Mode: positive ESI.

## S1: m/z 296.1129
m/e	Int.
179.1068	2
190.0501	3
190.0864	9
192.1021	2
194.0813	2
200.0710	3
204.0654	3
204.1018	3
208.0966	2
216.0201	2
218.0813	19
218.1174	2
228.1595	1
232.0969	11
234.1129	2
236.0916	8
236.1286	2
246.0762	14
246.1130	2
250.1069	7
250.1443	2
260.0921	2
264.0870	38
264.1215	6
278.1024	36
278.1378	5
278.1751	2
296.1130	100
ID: Ion formula C14H18NO6+; adduct and structure open. Confidence 1.00. Elutes at 11.6 min.
Peak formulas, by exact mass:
- 179.1068 C11H15O2+
- 190.0501 C10H8NO3+
- 190.0864 C11H12NO2+
- 192.1021 C11H14NO2+
- 194.0813 C10H12NO3+
- 200.0710 C12H10NO2+ loss of C2H8O4
- 204.0654 C11H10NO3+ loss of C3H8O3
- 204.1018 C12H14NO2+ loss of C2H4O4
- 208.0966 C11H14NO3+ loss of C3H4O3
- 218.0813 C12H12NO3+ loss of C2H6O3
- 218.1174 C13H16NO2+ loss of CH2O4
- 232.0969 C13H14NO3+ loss of CH2O2 + H2O
- 234.1129 C13H16NO3+ loss of CH2O3
- 236.0916 C12H14NO4+ loss of C2H4O2
- 246.0762 C13H12NO4+ loss of CH6O2
- 250.1069 C13H16NO4+ loss of CH2O2
- 260.0921 C14H14NO4+ loss of 2 H2O
- 264.0870 C13H14NO5+ loss of CH4O
- 278.1024 C14H16NO5+ loss of H2O
- 296.1130 C14H18NO6+ precursor

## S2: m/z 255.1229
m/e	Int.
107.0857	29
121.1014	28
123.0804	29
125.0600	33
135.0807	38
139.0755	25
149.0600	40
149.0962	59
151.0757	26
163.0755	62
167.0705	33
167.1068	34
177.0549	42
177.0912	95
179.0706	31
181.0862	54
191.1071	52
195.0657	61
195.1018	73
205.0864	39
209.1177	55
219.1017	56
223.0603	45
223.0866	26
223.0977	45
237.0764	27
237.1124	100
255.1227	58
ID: Likely formula C13H18O5 ([M+H]+, ion C13H19O5+). Confidence 0.85. Elutes at 11.6 min.
Peak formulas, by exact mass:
- 107.0857 C8H11+
- 121.1014 C9H13+
- 123.0804 C8H11O+
- 125.0600 C7H9O2+
- 135.0807 C9H11O+
- 139.0755 C8H11O2+
- 149.0600 C9H9O2+
- 149.0962 C10H13O+
- 151.0757 C9H11O2+
- 163.0755 C10H11O2+ loss of C3H8O3
- 167.0705 C9H11O3+ loss of C4H8O2
- 167.1068 C10H15O2+ loss of C3H4O3
- 177.0549 C10H9O3+ loss of C3H10O2
- 177.0912 C11H13O2+ loss of C2H6O3
- 179.0706 C10H11O3+ loss of C3H8O2
- 181.0862 C10H13O3+ loss of C3H6O2
- 191.1071 C12H15O2+ loss of CH2O2 + H2O
- 195.0657 C10H11O4+ loss of C3H8O
- 195.1018 C11H15O3+ loss of C2H4O2
- 205.0864 C12H13O3+ loss of CH6O2
- 209.1177 C12H17O3+ loss of CH2O2
- 219.1017 C13H15O3+ loss of 2 H2O
- 237.1124 C13H17O4+ loss of H2O
- 255.1227 C13H19O5+ precursor

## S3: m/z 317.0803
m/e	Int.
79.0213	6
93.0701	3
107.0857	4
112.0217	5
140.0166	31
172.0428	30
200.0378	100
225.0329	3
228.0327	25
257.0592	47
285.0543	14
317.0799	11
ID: Likely formula C12H16N2O6S ([M+H]+, ion C12H17N2O6S+). Class: Carboxylic acids and derivatives. Confidence 0.97. Elutes at 11.6 min.
Peak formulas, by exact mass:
- 79.0213 C2H7OS+
- 112.0217 C5H6NS+
- 140.0166 C6H6NOS+
- 172.0428 C7H10NO2S+
- 200.0378 C8H10NO3S+
- 228.0327 C9H10NO4S+ loss of C3H7NO2
- 257.0592 C10H13N2O4S+ loss of C2H4O2
- 285.0543 C11H13N2O5S+ loss of CH4O
- 317.0799 C12H17N2O6S+ precursor
Candidates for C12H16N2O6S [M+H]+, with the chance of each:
- COC(=O)CNC(=O)C1CSC2(C(=O)OC)CCC(=O)N12 (in silico) 11%
- something else 89%

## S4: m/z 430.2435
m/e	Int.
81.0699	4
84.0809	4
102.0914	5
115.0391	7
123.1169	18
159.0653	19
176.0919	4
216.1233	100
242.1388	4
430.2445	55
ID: Ion formula C21H36NO8+; adduct and structure open. Class: Carboxylic acids and derivatives. Confidence 0.99. Elutes at 11.7 min.
Peak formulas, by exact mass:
- 102.0914 C5H12NO+
- 115.0391 C5H7O3+
- 123.1169 C9H15+
- 159.0653 C7H11O4+
- 176.0919 C7H14NO4+
- 216.1233 C10H18NO4+
- 430.2445 C21H36NO8+ precursor

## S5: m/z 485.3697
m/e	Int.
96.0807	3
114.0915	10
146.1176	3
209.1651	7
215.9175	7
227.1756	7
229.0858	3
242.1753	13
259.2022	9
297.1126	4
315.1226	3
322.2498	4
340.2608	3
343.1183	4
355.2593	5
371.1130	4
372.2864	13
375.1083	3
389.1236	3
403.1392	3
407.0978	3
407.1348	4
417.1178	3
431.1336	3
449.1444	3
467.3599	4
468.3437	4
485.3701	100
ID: Likely formula C25H48N4O5 ([M+H]+, ion C25H49N4O5+). Confidence 0.97. Elutes at 11.7 min.
Peak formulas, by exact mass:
- 96.0807 C6H10N+
- 114.0915 C6H12NO+
- 146.1176 C7H16NO2+
- 209.1651 C12H21N2O+
- 227.1756 C12H23N2O2+
- 229.0858 C14H13O3+
- 242.1753 C13H24NO3+
- 259.2022 C13H27N2O3+
- 322.2498 C18H32N3O2+
- 355.2593 C19H35N2O4+
- 372.2864 C19H38N3O4+
- 467.3599 C25H47N4O4+ loss of H2O
- 468.3437 C25H46N3O5+ loss of NH3
- 485.3701 C25H49N4O5+ precursor

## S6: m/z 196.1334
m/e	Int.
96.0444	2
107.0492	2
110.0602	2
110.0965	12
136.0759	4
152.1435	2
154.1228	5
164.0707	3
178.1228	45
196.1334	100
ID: Ion formula C11H18NO2+; adduct and structure open. Confidence 0.97. Elutes at 11.7 min.
Peak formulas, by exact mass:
- 107.0492 C7H7O+ loss of C4H11NO
- 110.0602 C6H8NO+ loss of C5H10O
- 110.0965 C7H12N+ loss of C4H6O2
- 136.0759 C8H10NO+ loss of C3H8O
- 154.1228 C9H16NO+ loss of C2H2O
- 178.1228 C11H16NO+ loss of H2O
- 196.1334 C11H18NO2+ precursor

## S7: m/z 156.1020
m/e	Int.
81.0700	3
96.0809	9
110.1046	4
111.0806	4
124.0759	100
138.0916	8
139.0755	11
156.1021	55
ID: Likely formula C8H13NO2 ([M+H]+, ion C8H14NO2+). Confidence 0.83. Elutes at 11.7 min.
Peak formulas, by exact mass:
- 96.0809 C6H10N+ loss of C2H4O2
- 111.0806 C7H11O+ loss of CH3NO
- 124.0759 C7H10NO+ loss of CH4O
- 138.0916 C8H12NO+ loss of H2O
- 139.0755 C8H11O2+ loss of NH3
- 156.1021 C8H14NO2+ precursor

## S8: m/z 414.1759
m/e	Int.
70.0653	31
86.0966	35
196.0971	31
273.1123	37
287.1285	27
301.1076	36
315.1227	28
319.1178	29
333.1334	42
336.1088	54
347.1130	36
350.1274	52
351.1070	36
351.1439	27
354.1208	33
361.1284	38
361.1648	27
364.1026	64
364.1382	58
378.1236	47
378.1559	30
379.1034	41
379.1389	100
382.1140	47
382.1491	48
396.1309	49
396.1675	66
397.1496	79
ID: Ion formula C19H28NO9+; adduct and structure open. Confidence 0.92. Elutes at 11.7 min.
Peak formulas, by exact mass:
- 196.0971 C10H14NO3+
- 273.1123 C16H17O4+
- 287.1285 C17H19O4+
- 301.1076 C17H17O5+
- 315.1227 C18H19O5+ loss of CH9NO4
- 319.1178 C17H19O6+ loss of C2H9NO3
- 333.1334 C18H21O6+ loss of CH7NO3
- 336.1088 C16H18NO7+ loss of C3H10O2
- 347.1130 C18H19O7+ loss of CH9NO2
- 351.1070 C17H19O8+ loss of C2H9NO
- 351.1439 C18H23O7+ loss of CH5NO2
- 361.1284 C19H21O7+ loss of 2 H2O + NH3
- 378.1559 C19H24NO7+ loss of 2 H2O
- 379.1389 C19H23O8+ loss of H2O + NH3
- 382.1491 C18H24NO8+ loss of CH4O
- 397.1496 C19H25O9+ loss of NH3

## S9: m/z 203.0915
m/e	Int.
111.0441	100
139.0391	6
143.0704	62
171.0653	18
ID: Likely formula C9H14O5 ([M+H]+, ion C9H15O5+). Confidence 0.99. Elutes at 11.8 min.
Peak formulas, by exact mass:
- 111.0441 C6H7O2+ loss of C3H8O3
- 139.0391 C7H7O3+ loss of C2H8O2
- 143.0704 C7H11O3+ loss of C2H4O2
- 171.0653 C8H11O4+ loss of CH4O
Candidates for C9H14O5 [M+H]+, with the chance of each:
- dimethyl 4-oxoheptanedioate, COC(=O)CCC(=O)CCC(=O)OC 14%
- something else 86%

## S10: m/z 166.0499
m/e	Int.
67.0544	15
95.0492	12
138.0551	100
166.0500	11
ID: Ion formula C8H8NO3+; adduct and structure open. Confidence 0.99. Elutes at 11.8 min.
Peak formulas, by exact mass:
- 67.0544 C5H7+ loss of C3HNO3
- 95.0492 C6H7O+ loss of C2HNO2
- 138.0551 C7H8NO2+ loss of CO
- 166.0500 C8H8NO3+ precursor

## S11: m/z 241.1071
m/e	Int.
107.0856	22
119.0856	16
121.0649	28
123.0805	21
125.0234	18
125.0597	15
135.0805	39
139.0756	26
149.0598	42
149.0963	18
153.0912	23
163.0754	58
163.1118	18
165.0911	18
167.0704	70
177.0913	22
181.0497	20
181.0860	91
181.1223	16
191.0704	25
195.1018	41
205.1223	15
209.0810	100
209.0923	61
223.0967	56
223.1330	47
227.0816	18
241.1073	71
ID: Likely formula C12H16O5 ([M+H]+, ion C12H17O5+). Confidence 0.86. Elutes at 11.8 min.
Peak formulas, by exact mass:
- 107.0856 C8H11+
- 119.0856 C9H11+
- 121.0649 C8H9O+
- 123.0805 C8H11O+
- 125.0234 C6H5O3+
- 125.0597 C7H9O2+
- 135.0805 C9H11O+
- 139.0756 C8H11O2+
- 149.0598 C9H9O2+ loss of C3H8O3
- 149.0963 C10H13O+ loss of C2H4O4
- 153.0912 C9H13O2+ loss of C3H4O3
- 163.0754 C10H11O2+ loss of C2H6O3
- 163.1118 C11H15O+ loss of CH2O4
- 165.0911 C10H13O2+ loss of C2H4O3
- 167.0704 C9H11O3+ loss of C3H6O2
- 177.0913 C11H13O2+ loss of CH2O2 + H2O
- 181.0497 C9H9O4+ loss of C3H8O
- 181.0860 C10H13O3+ loss of C2H4O2
- 191.0704 C11H11O3+ loss of CH6O2
- 195.1018 C11H15O3+ loss of CH2O2
- 209.0810 C11H13O4+ loss of CH4O
- 223.0967 C12H15O4+ loss of H2O
- 241.1073 C12H17O5+ precursor

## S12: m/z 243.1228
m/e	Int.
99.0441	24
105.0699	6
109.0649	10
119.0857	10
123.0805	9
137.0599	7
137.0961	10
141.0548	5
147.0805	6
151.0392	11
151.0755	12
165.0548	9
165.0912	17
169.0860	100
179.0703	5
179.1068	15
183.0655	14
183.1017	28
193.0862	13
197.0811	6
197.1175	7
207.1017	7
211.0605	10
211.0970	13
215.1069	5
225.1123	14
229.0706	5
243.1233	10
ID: Likely formula C12H18O5 ([M+H]+, ion C12H19O5+). Confidence 0.84. Elutes at 11.8 min.
Peak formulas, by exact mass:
- 99.0441 C5H7O2+
- 105.0699 C8H9+
- 109.0649 C7H9O+
- 119.0857 C9H11+
- 123.0805 C8H11O+
- 137.0599 C8H9O2+
- 137.0961 C9H13O+
- 141.0548 C7H9O3+
- 147.0805 C10H11O+ loss of C2H8O4
- 151.0755 C9H11O2+ loss of C3H8O3
- 165.0548 C9H9O3+ loss of C3H10O2
- 165.0912 C10H13O2+ loss of C2H6O3
- 169.0860 C9H13O3+ loss of C3H6O2
- 179.0703 C10H11O3+ loss of C2H8O2
- 179.1068 C11H15O2+ loss of CH2O2 + H2O
- 183.0655 C9H11O4+ loss of C3H8O
- 183.1017 C10H15O3+ loss of C2H4O2
- 193.0862 C11H13O3+ loss of CH6O2
- 197.0811 C10H13O4+ loss of C2H6O
- 197.1175 C11H17O3+ loss of CH2O2
- 207.1017 C12H15O3+ loss of 2 H2O
- 211.0970 C11H15O4+ loss of CH4O
- 225.1123 C12H17O4+ loss of H2O
- 243.1233 C12H19O5+ precursor

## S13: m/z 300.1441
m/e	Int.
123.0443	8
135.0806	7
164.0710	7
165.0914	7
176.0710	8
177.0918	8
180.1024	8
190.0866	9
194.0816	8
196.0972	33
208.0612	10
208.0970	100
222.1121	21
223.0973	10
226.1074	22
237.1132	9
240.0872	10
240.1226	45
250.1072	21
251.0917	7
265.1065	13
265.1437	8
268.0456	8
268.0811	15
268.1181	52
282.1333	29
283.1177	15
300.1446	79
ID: Likely formula C14H21NO6 ([M+H]+, ion C14H22NO6+). Confidence 0.80. Elutes at 11.8 min.
Peak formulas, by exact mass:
- 123.0443 C7H7O2+
- 135.0806 C9H11O+
- 164.0710 C9H10NO2+
- 165.0914 C10H13O2+
- 177.0918 C11H13O2+
- 180.1024 C10H14NO2+
- 190.0866 C11H12NO2+
- 194.0816 C10H12NO3+
- 196.0972 C10H14NO3+
- 208.0970 C11H14NO3+ loss of C3H8O3
- 222.1121 C12H16NO3+ loss of C2H6O3
- 223.0973 C12H15O4+ loss of C2H7NO2
- 226.1074 C11H16NO4+ loss of C3H6O2
- 237.1132 C13H17O4+ loss of CH5NO2
- 240.0872 C11H14NO5+ loss of C3H8O
- 240.1226 C12H18NO4+ loss of C2H4O2
- 250.1072 C13H16NO4+ loss of CH6O2
- 251.0917 C13H15O5+ loss of CH7NO
- 265.1065 C14H17O5+ loss of H2O + NH3
- 268.1181 C13H18NO5+ loss of CH4O
- 282.1333 C14H20NO5+ loss of H2O
- 283.1177 C14H19O6+ loss of NH3
- 300.1446 C14H22NO6+ precursor

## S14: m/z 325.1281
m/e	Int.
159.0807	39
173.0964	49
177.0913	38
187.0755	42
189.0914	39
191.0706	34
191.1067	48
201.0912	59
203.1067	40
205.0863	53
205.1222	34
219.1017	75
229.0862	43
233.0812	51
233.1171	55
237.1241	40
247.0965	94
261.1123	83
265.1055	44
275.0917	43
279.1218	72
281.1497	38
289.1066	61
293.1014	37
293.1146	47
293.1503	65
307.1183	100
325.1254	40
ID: Ion formula C16H21O7+; adduct and structure open. Confidence 1.00. Elutes at 11.9 min.
Peak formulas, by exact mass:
- 159.0807 C11H11O+
- 173.0964 C12H13O+
- 177.0913 C11H13O2+
- 187.0755 C12H11O2+
- 189.0914 C12H13O2+
- 191.0706 C11H11O3+
- 191.1067 C12H15O2+
- 201.0912 C13H13O2+
- 203.1067 C13H15O2+
- 205.0863 C12H13O3+
- 205.1222 C13H17O2+
- 219.1017 C13H15O3+
- 229.0862 C14H13O3+ loss of C2H8O4
- 233.0812 C13H13O4+ loss of C3H8O3
- 233.1171 C14H17O3+ loss of C2H4O4
- 247.0965 C14H15O4+ loss of C2H6O3
- 261.1123 C15H17O4+ loss of CH2O2 + H2O
- 275.0917 C15H15O5+ loss of CH6O2
- 289.1066 C16H17O5+ loss of 2 H2O
- 293.1014 C15H17O6+ loss of CH4O
- 307.1183 C16H19O6+ loss of H2O
- 325.1254 C16H21O7+ precursor

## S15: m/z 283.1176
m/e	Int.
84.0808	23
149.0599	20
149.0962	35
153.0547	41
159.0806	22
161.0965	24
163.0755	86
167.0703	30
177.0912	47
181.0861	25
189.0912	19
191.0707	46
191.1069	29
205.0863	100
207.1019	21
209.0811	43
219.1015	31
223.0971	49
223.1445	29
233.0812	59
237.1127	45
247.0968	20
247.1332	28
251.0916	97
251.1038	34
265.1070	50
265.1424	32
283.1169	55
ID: Level 4: C14H19O6+. Elutes at 11.9 min.
Peak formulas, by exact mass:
- 149.0599 C9H9O2+
- 149.0962 C10H13O+
- 153.0547 C8H9O3+
- 159.0806 C11H11O+
- 161.0965 C11H13O+
- 163.0755 C10H11O2+
- 167.0703 C9H11O3+
- 177.0912 C11H13O2+
- 181.0861 C10H13O3+
- 189.0912 C12H13O2+ loss of C2H6O4
- 191.0707 C11H11O3+ loss of C3H8O3
- 191.1069 C12H15O2+ loss of C2H4O4
- 205.0863 C12H13O3+ loss of C2H6O3
- 207.1019 C12H15O3+ loss of C2H4O3
- 209.0811 C11H13O4+ loss of C3H6O2
- 219.1015 C13H15O3+ loss of CH2O2 + H2O
- 223.0971 C12H15O4+ loss of C2H4O2
- 233.0812 C13H13O4+ loss of CH6O2
- 237.1127 C13H17O4+ loss of CH2O2
- 247.0968 C14H15O4+ loss of 2 H2O
- 251.0916 C13H15O5+ loss of CH4O
- 265.1070 C14H17O5+ loss of H2O
- 283.1169 C14H19O6+ precursor

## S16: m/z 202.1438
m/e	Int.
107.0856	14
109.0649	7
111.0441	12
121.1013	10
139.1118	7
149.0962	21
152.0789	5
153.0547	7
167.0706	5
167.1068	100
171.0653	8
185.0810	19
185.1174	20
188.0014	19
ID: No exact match. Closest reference: gamma-Decalactone, CCCCCCC1CCC(=O)O1 ([M+NH4]+ 188.1645), shifted by +13.9793 (+O -H2). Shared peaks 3, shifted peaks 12. Likely C10H16O3, observed as [M+NH4]+. Treat the relationship as a lead only. Elutes at 11.9 min.
Peak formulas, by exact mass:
- 107.0856 C8H11+ loss of C2H9NO3
- 109.0649 C7H9O+ loss of C3H11NO2
- 111.0441 C6H7O2+ loss of C4H13NO
- 149.0962 C10H13O+ loss of 2 H2O + NH3
- 167.1068 C10H15O2+ loss of H2O + NH3
- 185.1174 C10H17O3+ loss of NH3

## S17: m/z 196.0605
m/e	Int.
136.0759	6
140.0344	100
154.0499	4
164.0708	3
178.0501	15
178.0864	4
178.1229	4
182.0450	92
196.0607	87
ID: Likely formula C9H9NO4 ([M+H]+, ion C9H10NO4+). Confidence 0.97. Elutes at 11.9 min.
Peak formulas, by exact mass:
- 140.0344 C6H6NO3+ loss of C3H4O
- 178.0501 C9H8NO3+ loss of H2O
- 182.0450 C8H8NO4+ loss of CH2
- 196.0607 C9H10NO4+ precursor
Candidates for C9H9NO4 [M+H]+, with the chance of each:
- COC(=O)c1cccc(C(=O)OC)n1 37%
- something else 63%

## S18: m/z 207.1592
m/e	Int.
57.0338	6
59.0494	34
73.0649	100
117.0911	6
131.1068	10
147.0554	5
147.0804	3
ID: Likely formula C10H22O4 ([M+H]+, ion C10H23O4+). Class: Organooxygen compounds. Confidence 0.97. Elutes at 12.0 min.
Peak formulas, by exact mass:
- 57.0338 C3H5O+
- 59.0494 C3H7O+
- 73.0649 C4H9O+
- 117.0911 C6H13O2+ loss of C4H10O2
- 131.1068 C7H15O2+ loss of C3H8O2
Candidates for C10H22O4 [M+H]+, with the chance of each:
- COCC(C)OCC(C)OCC(C)O 44%
- 2-[2-(2-methoxypropoxy)propoxy]propan-1-ol, COC(C)COC(C)COC(C)CO 4%
- something else 52%

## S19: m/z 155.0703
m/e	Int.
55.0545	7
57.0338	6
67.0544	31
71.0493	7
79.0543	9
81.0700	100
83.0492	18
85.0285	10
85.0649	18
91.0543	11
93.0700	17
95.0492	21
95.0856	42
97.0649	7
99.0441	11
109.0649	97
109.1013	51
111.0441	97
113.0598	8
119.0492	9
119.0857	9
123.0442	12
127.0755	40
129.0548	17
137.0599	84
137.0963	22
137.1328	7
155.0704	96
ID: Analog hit: 2-(hydroxymethyl)benzoic acid | O=C(O)c1ccccc1CO | [M+H]+ | delta +2.0157 | +H2. 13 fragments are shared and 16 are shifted. Likely C8H10O3, observed as [M+H]+. Reads as two more hydrogens (a reduced form). The formula is firmer than the structure. Elutes at 12.0 min.
Peak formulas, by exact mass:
- 55.0545 C4H7+
- 57.0338 C3H5O+ loss of C5H6O2
- 67.0544 C5H7+ loss of C3H4O3
- 71.0493 C4H7O+ loss of C4H4O2
- 79.0543 C6H7+ loss of C2H4O3
- 81.0700 C6H9+ loss of C2H2O3
- 83.0492 C5H7O+ loss of C3H4O2
- 85.0285 C4H5O2+ loss of C4H6O
- 85.0649 C5H9O+ loss of C3H2O2
- 91.0543 C7H7+ loss of CH2O2 + H2O
- 93.0700 C7H9+ loss of CH2O3
- 95.0492 C6H7O+ loss of C2H4O2
- 97.0649 C6H9O+ loss of C2H2O2
- 99.0441 C5H7O2+ loss of C3H4O
- 109.0649 C7H9O+ loss of CH2O2
- 111.0441 C6H7O2+ loss of C2H4O
- 113.0598 C6H9O2+ loss of C2H2O
- 123.0442 C7H7O2+ loss of CH4O
- 127.0755 C7H11O2+ loss of CO
- 137.0599 C8H9O2+ loss of H2O
- 155.0704 C8H11O3+ precursor

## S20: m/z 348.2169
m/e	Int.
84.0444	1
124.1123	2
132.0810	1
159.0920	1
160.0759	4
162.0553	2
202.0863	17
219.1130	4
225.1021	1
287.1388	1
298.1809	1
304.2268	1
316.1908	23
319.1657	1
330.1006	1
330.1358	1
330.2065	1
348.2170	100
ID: Likely formula C20H29NO4 ([M+H]+, ion C20H30NO4+). Confidence 0.73. Elutes at 12.0 min.
Peak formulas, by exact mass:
- 124.1123 C8H14N+
- 160.0759 C10H10NO+
- 162.0553 C9H8NO2+
- 202.0863 C12H12NO2+
- 298.1809 C19H24NO2+ loss of CH6O2
- 304.2268 C19H30NO2+ loss of CO2
- 316.1908 C19H26NO3+ loss of CH4O
- 330.2065 C20H28NO3+ loss of H2O
- 348.2170 C20H30NO4+ precursor

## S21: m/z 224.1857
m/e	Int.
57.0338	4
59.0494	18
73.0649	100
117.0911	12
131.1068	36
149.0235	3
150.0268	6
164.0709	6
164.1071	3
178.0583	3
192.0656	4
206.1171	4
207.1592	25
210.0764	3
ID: Likely formula C10H22O4 ([M+NH4]+, ion C10H26NO4+). Class: Organooxygen compounds. Confidence 0.99. Elutes at 12.0 min.
Peak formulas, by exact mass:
- 57.0338 C3H5O+
- 59.0494 C3H7O+
- 73.0649 C4H9O+
- 117.0911 C6H13O2+
- 131.1068 C7H15O2+ loss of C3H11NO2
- 207.1592 C10H23O4+ loss of NH3

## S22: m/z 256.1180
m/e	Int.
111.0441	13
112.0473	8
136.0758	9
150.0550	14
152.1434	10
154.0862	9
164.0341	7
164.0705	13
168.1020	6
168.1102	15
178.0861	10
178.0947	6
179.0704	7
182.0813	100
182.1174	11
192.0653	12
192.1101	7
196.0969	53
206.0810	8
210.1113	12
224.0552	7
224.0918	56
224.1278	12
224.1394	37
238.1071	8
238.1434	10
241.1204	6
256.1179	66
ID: Ion formula C12H18NO5+; adduct and structure open. Confidence 1.00. Elutes at 12.1 min.
Peak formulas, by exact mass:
- 111.0441 C6H7O2+
- 136.0758 C8H10NO+
- 150.0550 C8H8NO2+
- 154.0862 C8H12NO2+
- 164.0705 C9H10NO2+ loss of C3H8O3
- 168.1020 C9H14NO2+ loss of C3H4O3
- 178.0861 C10H12NO2+ loss of C2H6O3
- 179.0704 C10H11O3+ loss of C2H7NO2
- 182.0813 C9H12NO3+ loss of C3H6O2
- 182.1174 C10H16NO2+ loss of C2H2O3
- 192.0653 C10H10NO3+ loss of C2H8O2
- 196.0969 C10H14NO3+ loss of C2H4O2
- 206.0810 C11H12NO3+ loss of CH6O2
- 224.0918 C11H14NO4+ loss of CH4O
- 238.1071 C12H16NO4+ loss of H2O
- 256.1179 C12H18NO5+ precursor

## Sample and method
Source given for the study: environmental samples
Study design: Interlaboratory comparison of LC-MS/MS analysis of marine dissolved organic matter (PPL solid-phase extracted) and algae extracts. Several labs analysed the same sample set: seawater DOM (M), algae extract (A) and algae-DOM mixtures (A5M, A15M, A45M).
Extract: PPL solid-phase extraction
Material: algae extract 45% in marine DOM
Method: laboratory 24
Data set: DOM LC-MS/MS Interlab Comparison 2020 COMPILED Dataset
